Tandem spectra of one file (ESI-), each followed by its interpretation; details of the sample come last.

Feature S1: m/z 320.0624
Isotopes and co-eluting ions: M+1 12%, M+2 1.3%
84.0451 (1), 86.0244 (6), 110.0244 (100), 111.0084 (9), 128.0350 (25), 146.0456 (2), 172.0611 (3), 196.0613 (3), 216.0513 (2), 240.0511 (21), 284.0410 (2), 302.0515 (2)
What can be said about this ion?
Ion C11H14NO10-, likely [M-H]- of C11H15NO10; structure open. Class: Carboxylic acids and derivatives. RT = 3.6 min Collision energy 35.
Structure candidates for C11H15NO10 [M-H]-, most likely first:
- 0.47 O=C(O)CCC(NC(=O)CC(O)(CC(=O)O)C(=O)O)C(=O)O
- 0.30 O=C(O)CCC(NC(=O)C(O)(CC(=O)O)CC(=O)O)C(=O)O
- 0.23 something else
Fragment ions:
- 240.0511: C10H10NO6- (CH4O4 lost)
- 128.0350: C5H6NO3- (C6H8O7 lost)
- 111.0084: C5H3O3-
- 110.0244: C5H4NO2-
- 86.0244: C3H4NO2-

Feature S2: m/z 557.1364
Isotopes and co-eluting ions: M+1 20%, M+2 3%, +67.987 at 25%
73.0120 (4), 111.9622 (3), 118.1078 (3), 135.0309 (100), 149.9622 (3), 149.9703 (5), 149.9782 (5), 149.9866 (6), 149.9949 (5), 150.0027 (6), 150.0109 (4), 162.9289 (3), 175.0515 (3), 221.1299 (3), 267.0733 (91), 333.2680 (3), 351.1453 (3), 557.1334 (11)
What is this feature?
The ion is C20H22N8NaO10-. Another ion of the same compound would help confirm this. RT = 3.6 min Collision energy 35.
Fragment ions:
- 557.1334: precursor
- 135.0309: C5H3N4O-

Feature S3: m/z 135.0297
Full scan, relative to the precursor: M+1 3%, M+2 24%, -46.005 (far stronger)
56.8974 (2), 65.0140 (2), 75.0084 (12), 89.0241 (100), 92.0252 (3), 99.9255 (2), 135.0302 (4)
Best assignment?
The ion is C4H7O5-. RT = 3.6 min Collision energy 35.
Fragment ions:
- 135.0302: precursor
- 89.0241: C3H5O3- (CH2O2 lost)
- 75.0084: C2H3O3- (C2H4O2 lost)

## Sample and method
Sample origin: Homo sapiens
MS platform: Thermo Fusion Tribrid Orbitrap
Treatment: before FMT-AID
Material: colon biopsy
Clinical group: ulcerative colitis
Sample: factor: Pre-FMT; chromatography: Reversed phase; ACQUITY UPLC CSH C18 (100 x 1 mm, 1.7 um); sample source: Biopsy
Dataset: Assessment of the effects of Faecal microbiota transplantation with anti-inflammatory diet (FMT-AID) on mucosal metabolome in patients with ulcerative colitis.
